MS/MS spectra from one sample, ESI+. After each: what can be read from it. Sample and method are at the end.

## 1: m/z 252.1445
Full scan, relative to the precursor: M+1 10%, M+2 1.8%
- 90.0915 | 1000 (C4H12NO+ loss of C6H10O5)
- 252.1445 | 756 (precursor)
- 85.0286 | 120 (C4H5O2+ loss of C6H17NO4)
- 72.0809 | 76 (C4H10N+ loss of C6H12O6)
- 127.0391 | 53 (C6H7O3+ loss of C4H15NO3)
- 145.0498 | 46
- 97.0285 | 37
- 118.0863 | 27
- 69.0337 | 25
- 87.0443 | 22
- 91.0391 | 16
- 61.0286 | 13
- 109.0285 | 12
- 81.0335 | 11
- 99.0443 | 10
Ion formula C10H22NO6+; adduct and structure open. Confidence 1.00. Retention time: 8.0 min. Energy setting: 30.

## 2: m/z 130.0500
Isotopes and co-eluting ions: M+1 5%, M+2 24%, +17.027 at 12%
- 84.0445 | 1000 (C4H6NO+ loss of CH2O2)
- 130.0501 | 348 (precursor)
- 84.0638 | 142
- 83.0605 | 46
Ion formula C5H8NO3+; adduct and structure open. May be an in-source fragment. Confidence 1.00. Retention time: 8.1 min. Energy setting: 30.

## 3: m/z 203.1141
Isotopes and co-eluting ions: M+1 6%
- 203.1140 | 1000 (precursor)
- 175.1192 | 316 (C6H15N4O2+ loss of CO)
- 144.0658 | 280 (C6H10NO3+ loss of CH5N3)
- 158.0927 | 127 (C6H12N3O2+ loss of CH3NO)
- 116.0708 | 96 (C5H10NO2+ loss of C2H5N3O)
- 186.0879 | 95 (C7H12N3O3+ loss of NH3)
- 70.0653 | 71 (C4H8N+ loss of C3H7N3O3)
- 60.0559 | 67
- 115.0869 | 47 (C5H11N2O+ loss of C2H4N2O2)
- 98.0601 | 39 (C5H8NO+ loss of C2H7N3O2)
- 112.0870 | 35 (C5H10N3+ loss of C2H5NO3)
- 100.0760 | 34 (C5H10NO+ loss of C2H5N3O2)
- 161.0921 | 33 (C6H13N2O3+ loss of CH2N2)
- 143.0813 | 32 (C6H11N2O2+ loss of CH4N2O)
- 130.0977 | 23 (C5H12N3O+ loss of C2H3NO2)
- 139.1309 | 15
- 129.1384 | 14
- 155.0818 | 13
- 71.0492 | 12 (C4H7O+ loss of C3H8N4O2)
- 157.1089 | 7 (C6H13N4O+ loss of CH2O2)
- 185.1051 | 6
- 113.0710 | 6 (C5H9N2O+ loss of C2H6N2O2)
- 72.0809 | 6 (C4H10N+ loss of C3H5N3O3)
- 97.0764 | 6 (C5H9N2+ loss of C2H6N2O3)
- 112.1117 | 6
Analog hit: C4:0 N-Acyl Arginine | CCCC(=O)NC(CCCN=C(N)N)C(=O)O | [M+H]+ | delta -42.0470 | -C3H6. (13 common, 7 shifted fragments) So [M+H]+ of C7H14N4O3. Treat the relationship as a lead only. Retention time: 8.1 min. Energy setting: 30.

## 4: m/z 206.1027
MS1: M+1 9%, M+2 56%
- 206.1027 | 1000 (precursor)
- 188.0921 | 190 (C8H14NO4+ loss of H2O)
- 170.0814 | 154 (C8H12NO3+ loss of 2 H2O)
- 122.0603 | 70 (C7H8NO+ loss of CH8O4)
- 152.0707 | 53 (C8H10NO2+ loss of 3 H2O)
- 140.0708 | 39 (C7H10NO2+ loss of CH6O3)
- 110.0602 | 37 (C6H8NO+ loss of C2H8O4)
- 60.0448 | 30 (C2H6NO+ loss of C6H10O4)
- 80.0495 | 24 (C5H6N+ loss of C3H10O5)
- 124.0760 | 23 (C7H10NO+ loss of CH6O4)
- 134.0599 | 20 (C8H8NO+ loss of H8O4)
- 84.0445 | 15 (C4H6NO+ loss of C4H10O4)
- 142.0867 | 6
- 126.0553 | 6
Likely formula C8H15NO5 ([M+H]+, ion C8H16NO5+). Confidence 0.96. Retention time: 8.2 min. Energy setting: 30.
Chance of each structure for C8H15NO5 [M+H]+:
- Casuarine, OCC1C(O)C(O)C2C(O)C(O)CN12, p=0.44
- OCC1OC2C(O)CNC2C(O)C1O, p=0.05
- OCC1C(O)CN2C(O)C(O)C(O)C12, p=0.05
- OCC1NC(CO)C2(O)C(O)C2C1O, p=0.04
- none of these, p=0.42

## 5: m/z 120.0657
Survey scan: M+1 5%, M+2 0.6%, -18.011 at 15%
- 74.0602 | 1000 (C3H8NO+ loss of CH2O2)
- 56.0499 | 543 (C3H6N+ loss of CH2O2 + H2O)
- 102.0552 | 274 (C4H8NO2+ loss of H2O)
- 120.0659 | 40 (precursor)
- 57.0339 | 23
- 75.0539 | 22
- 79.9987 | 21
- 105.1245 | 21
- 87.1182 | 19
Ion formula C4H10NO3+; adduct and structure open. Likely class: Carboxylic acids and derivatives. Confidence 1.00. Retention time: 8.2 min. Energy setting: 30.

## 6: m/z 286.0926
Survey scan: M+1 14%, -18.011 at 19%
- 124.0395 | 1000 (C6H6NO2+ loss of C6H10O5)
- 73.0285 | 154 (C3H5O2+)
- 85.0285 | 58 (C4H5O2+)
- 99.0440 | 39
- 286.0929 | 33 (precursor)
- 216.8153 | 11
- 145.0500 | 11
Ion formula C12H16NO7+; adduct and structure open. Confidence 1.00. Retention time: 8.2 min. Energy setting: 30.
Chance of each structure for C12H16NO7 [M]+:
- N-Glucosylnicotinate, O=C(O)c1ccc[n+](C2OC(CO)C(O)C(O)C2O)c1, p=0.24
- none of these, p=0.76

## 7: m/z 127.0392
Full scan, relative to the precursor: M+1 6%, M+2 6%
- 109.0286 | 1000 (C6H5O2+ loss of H2O)
- 69.0337 | 820 (C4H5O+ loss of C2H2O2)
- 81.0336 | 457 (C5H5O+ loss of CH2O2)
- 127.0393 | 369 (precursor)
- 53.0390 | 172 (C4H5+ loss of C2H2O3)
- 99.0442 | 168 (C5H7O2+ loss of CO)
- 55.0182 | 96 (C3H3O+ loss of C3H4O2)
- 97.0284 | 87 (C5H5O2+ loss of CH2O)
- 71.0492 | 63 (C4H7O+ loss of C2O2)
- 83.0128 | 31 (C4H3O2+ loss of C2H4O)
- 85.0286 | 16 (C4H5O2+ loss of C2H2O)
- 57.0339 | 15 (C3H5O+ loss of C3H2O2)
- 53.0027 | 12 (C3HO+ loss of C3H6O2)
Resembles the [M+H-H2O]+ spectrum of Monomethyl glutaric acid (COC(=O)CCCC(=O)O, m/z 129.0546); the precursor differs by -H2. 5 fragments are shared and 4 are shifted. Ion formula C6H7O3+. The scaffold is a hypothesis. Retention time: 8.3 min. Energy setting: 30.

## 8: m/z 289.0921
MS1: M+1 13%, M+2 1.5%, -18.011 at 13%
- 127.0391 | 1000 (C6H7O3+ loss of C6H10O5)
- 109.0286 | 172 (C6H5O2+ loss of C6H12O6)
- 99.0442 | 122 (C5H7O2+ loss of C7H10O6)
- 81.0336 | 96 (C5H5O+)
- 97.0286 | 56 (C5H5O2+ loss of C7H12O6)
- 85.0285 | 55 (C4H5O2+)
- 71.0493 | 35
- 69.0336 | 34
- 53.0390 | 30
- 223.0606 | 21
- 199.0605 | 19
- 253.0712 | 17
- 145.0498 | 16
- 289.0924 | 15 (precursor)
- 123.0442 | 14
- 71.0130 | 13
- 111.0441 | 13
- 55.0181 | 13
- 169.0497 | 12
- 151.0393 | 11
- 57.0339 | 10
- 103.0392 | 10
Ion formula C12H17O8+; adduct and structure open. Confidence 1.00. Retention time: 8.3 min. Energy setting: 30.

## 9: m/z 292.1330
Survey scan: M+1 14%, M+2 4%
- 292.1328 | 1000 (precursor)
- 228.1345 | 975 (C10H18N3O3+ loss of CH4OS)
- 211.1079 | 289 (C10H15N2O3+ loss of CH7NOS)
- 147.0475 | 275 (C6H11O2S+ loss of C5H11N3O2)
- 164.0741 | 198 (C6H14NO2S+ loss of C5H8N2O2)
- 200.1032 | 198 (C8H14N3O3+ loss of C3H8OS)
- 209.0921 | 188 (C10H13N2O3+ loss of CH9NOS)
- 130.0500 | 180 (C5H8NO3+ loss of C6H14N2OS)
- 84.0445 | 162 (C4H6NO+)
- 274.1221 | 146 (C11H20N3O3S+ loss of H2O)
- 100.0758 | 127 (C5H10NO+ loss of C6H12N2O3S)
- 275.1062 | 90 (C11H19N2O4S+ loss of NH3)
- 147.0761 | 76 (C5H11N2O3+ loss of C6H11NOS)
- 226.1188 | 63 (C10H16N3O3+ loss of CH6OS)
- 101.0712 | 58 (C4H9N2O+ loss of C7H13NO3S)
- 183.0769 | 47 (C8H11N2O3+ loss of C3H11NOS)
- 210.1239 | 47 (C10H16N3O2+ loss of CH6O2S)
- 98.0602 | 38
- 183.1129 | 35
- 83.0605 | 34
- 171.1124 | 30
- 208.1082 | 30
- 181.0972 | 28
- 191.0813 | 27
- 146.0637 | 26
- 87.0265 | 25
- 193.0966 | 23
- 257.0961 | 21
- 212.9518 | 21
- 229.1429 | 19
- 163.0870 | 18
- 99.0916 | 17
- 119.0525 | 16
- 129.0369 | 16
- 166.0868 | 13
- 129.0659 | 13
Likely formula C11H21N3O4S ([M+H]+, ion C11H22N3O4S+). Likely class: Carboxylic acids and derivatives. Confidence 0.85. Retention time: 8.3 min. Energy setting: 30.

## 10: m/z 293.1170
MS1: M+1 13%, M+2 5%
- 229.1182 | 1000 (C10H17N2O4+ loss of CH4OS)
- 293.1157 | 947 (precursor)
- 147.0476 | 805 (C6H11O2S+ loss of C5H10N2O3)
- 275.1057 | 259 (C11H19N2O4S+ loss of H2O)
- 227.1029 | 251 (C10H15N2O4+ loss of CH6OS)
- 201.0874 | 156 (C8H13N2O4+ loss of C3H8OS)
- 130.0501 | 113 (C5H8NO3+ loss of C6H13NO2S)
- 84.0446 | 105 (C4H6NO+)
- 102.0551 | 94 (C4H8NO2+ loss of C7H13NO3S)
- 248.0958 | 88 (C10H18NO4S+ loss of CH3NO)
- 211.1079 | 85 (C10H15N2O3+ loss of CH6O2S)
- 148.0612 | 80 (C5H10NO4+ loss of C6H11NOS)
- 209.0923 | 75 (C10H13N2O3+ loss of CH8O2S)
- 119.0527 | 72 (C5H11OS+ loss of C6H10N2O4)
- 87.0265 | 58 (C4H7S+)
- 181.0977 | 47 (C9H13N2O2+ loss of C2H8O3S)
- 98.0602 | 37
- 146.0632 | 30
- 131.0340 | 29
- 184.0969 | 28
- 257.0946 | 27
- 212.1110 | 26
- 85.0285 | 26
- 156.0658 | 26
- 182.0813 | 23
- 163.0864 | 21
- 164.0740 | 21
- 56.0498 | 21
- 183.1134 | 21
- 184.0606 | 18
- 171.1130 | 17
- 210.0950 | 17
- 97.0765 | 16
- 193.0969 | 16
- 212.0910 | 16
- 129.0371 | 15
Likely formula C11H20N2O5S ([M+H]+, ion C11H21N2O5S+). Likely class: Carboxylic acids and derivatives. Confidence 0.94. Retention time: 8.4 min. Energy setting: 30.

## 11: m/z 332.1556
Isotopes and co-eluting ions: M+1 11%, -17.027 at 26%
- 153.0760 | 1000 (C5H13O5+ loss of C6H13NO5)
- 117.0548 | 853 (C5H9O3+)
- 69.0337 | 710 (C4H5O+)
- 87.0443 | 283 (C4H7O2+)
- 99.0442 | 272 (C5H7O2+)
- 135.0654 | 204 (C5H11O4+ loss of C6H15NO6)
- 57.0339 | 81 (C3H5O+)
- 85.0287 | 38 (C4H5O2+)
- 71.0492 | 28
- 108.0805 | 22
- 81.0335 | 12 (C5H5O+)
- 145.0495 | 11
- 314.1227 | 11
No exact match. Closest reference: maltitol, OCC(O)C(O)C(OC1OC(CO)C(O)C(O)C1O)C(O)CO ([M+NH4]+ 362.1657), shifted by -30.0106 (-CH2O). 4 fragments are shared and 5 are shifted. Formula C11H22O10, [M+NH4]+. The formula is firmer than the structure. Retention time: 8.4 min. Energy setting: 30.

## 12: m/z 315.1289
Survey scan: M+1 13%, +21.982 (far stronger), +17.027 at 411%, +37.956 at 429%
- 117.0547 | 1000 (C5H9O3+ loss of C6H14O7)
- 69.0337 | 976 (C4H5O+)
- 153.0758 | 665 (C5H13O5+ loss of C6H10O5)
- 87.0442 | 378 (C4H7O2+)
- 99.0441 | 344 (C5H7O2+)
- 135.0652 | 229 (C5H11O4+ loss of C6H12O6)
- 57.0339 | 130 (C3H5O+)
- 85.0285 | 53 (C4H5O2+)
- 71.0494 | 49 (C4H7O+)
- 81.0336 | 31 (C5H5O+)
- 164.0707 | 14
- 127.0395 | 11 (C6H7O3+ loss of C5H16O7)
- 149.0602 | 10
Level 3: related to the [M+H]+ ion of maltitol, OCC(O)C(O)C(OC1OC(CO)C(O)C(O)C1O)C(O)CO, with -CH2O (-30.0106 Da). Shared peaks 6, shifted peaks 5. Ion C11H23O10+, neutral C11H22O10. The formula is firmer than the structure. Retention time: 8.4 min. Energy setting: 30.

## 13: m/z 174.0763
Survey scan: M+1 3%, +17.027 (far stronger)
- 174.0763 | 1000 (precursor)
- 128.0707 | 555 (C6H10NO2+ loss of CH2O2)
- 114.0551 | 542 (C5H8NO2+ loss of C2H4O2)
- 156.0657 | 43 (C7H10NO3+ loss of H2O)
- 84.0444 | 32 (C4H6NO+ loss of C3H6O3)
- 85.0285 | 27 (C4H5O2+ loss of C3H7NO2)
- 86.0602 | 27 (C4H8NO+ loss of C3H4O3)
- 130.0498 | 25 (C5H8NO3+ loss of C2H4O)
- 157.0598 | 20
- 110.0965 | 14
- 70.0290 | 11
- 82.0655 | 10
- 102.0549 | 6
- 98.0598 | 6
- 156.1021 | 6
- 128.1066 | 6
- 62.0603 | 6
Ion formula C7H12NO4+; adduct and structure open. Confidence 1.00. Retention time: 8.4 min. Energy setting: 30.

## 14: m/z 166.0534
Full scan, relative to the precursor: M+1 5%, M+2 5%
- 74.0238 | 1000 (C2H4NO2+ loss of C3H8OS)
- 75.0264 | 242
- 56.0499 | 226 (C3H6N+ loss of C2H6O3S)
- 102.0551 | 198 (C4H8NO2+ (*CCC(N)C(=O)O))
- 166.0534 | 195 (precursor)
- 149.0269 | 181 (C5H9O3S+ loss of NH3)
- 120.0809 | 39
- 124.0870 | 27
- 74.0601 | 23 (C3H8NO+ loss of C2H4O2S)
[M+H]+, C5H11NO3S, CS(=O)CCC(N)C(=O)O, Methionine sulfoxide [level 2]. Belongs to Organic acids and derivatives > Carboxylic acids and derivatives. Retention time: 8.4 min. Energy setting: 30.

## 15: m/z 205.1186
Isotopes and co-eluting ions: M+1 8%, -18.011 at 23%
- 187.1079 | 1000 (C8H15N2O3+ loss of H2O)
- 141.1024 | 990 (C7H13N2O+ loss of CH2O2 + H2O)
- 128.0707 | 555 (C6H10NO2+ loss of C2H7NO2)
- 142.0864 | 310 (C7H12NO2+ loss of CH5NO2)
- 170.0813 | 303 (C8H12NO3+ loss of H2O + NH3)
- 82.0652 | 231 (C5H8N+ loss of C3H9NO4)
- 145.0972 | 77 (C6H13N2O2+ loss of C2H4O2)
- 123.0918 | 73 (C7H11N2+ loss of CH6O4)
- 74.0238 | 64 (C2H4NO2+ loss of C6H13NO2)
- 205.1183 | 52 (precursor)
- 100.0757 | 46 (C5H10NO+ loss of C3H7NO3)
- 99.0918 | 44 (C5H11N2+ loss of C3H6O4)
- 124.0757 | 39
- 55.0548 | 15
- 169.0969 | 12
- 146.0813 | 11
Likely formula C8H16N2O4 ([M+H]+, ion C8H17N2O4+). Likely class: Carboxylic acids and derivatives. Confidence 1.00. Retention time: 8.4 min. Energy setting: 30.
Chance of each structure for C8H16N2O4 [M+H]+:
- N6-Acetyl-5S-hydroxy-lysine, CC(=O)NCC(O)CCC(N)C(=O)O, p=0.33
- none of these, p=0.67

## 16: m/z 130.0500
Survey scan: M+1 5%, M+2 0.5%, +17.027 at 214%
- 84.0445 | 1000 (C4H6NO+ loss of CH2O2)
- 130.0500 | 288 (precursor)
- 85.0286 | 59 (C4H5O2+ loss of CH3NO)
- 102.0550 | 31
- 56.0499 | 15
Ion formula C5H8NO3+; adduct and structure open. May be an in-source fragment. Confidence 1.00. Retention time: 8.5 min. Energy setting: 30.

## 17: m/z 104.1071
- 104.1071 | 1000 (precursor)
- 60.0811 | 249 (C3H10N+ loss of C2H4O)
- 58.0655 | 29 (C3H8N+ loss of C2H6O)
- 62.9293 | 7
- 59.0734 | 6
Ion formula C5H14NO+; adduct and structure open. Likely class: Organonitrogen compounds. May be an in-source fragment. Confidence 1.00. Retention time: 8.5 min. Energy setting: 30.

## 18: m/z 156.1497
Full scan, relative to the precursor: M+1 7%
- 85.0762 | 1000 (C4H9N2+ loss of C4H9N)
- 72.0810 | 780 (C4H10N+ loss of C4H8N2)
- 156.1498 | 648 (precursor)
- 111.0918 | 121 (C6H11N2+ loss of C2H7N)
- 110.0715 | 32
- 84.0809 | 18
Likely formula C8H17N3 ([M+H]+, ion C8H18N3+). Confidence 0.96. Retention time: 8.5 min. Energy setting: 30.

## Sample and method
Sample origin: Arabidopsis thaliana
MS platform: Thermo Q Exactive HF hybrid Orbitrap
Method: HILIC amide, positive mode
Material: plant tissue
Title: Arabidopsis Nit1 knockout metabolomics
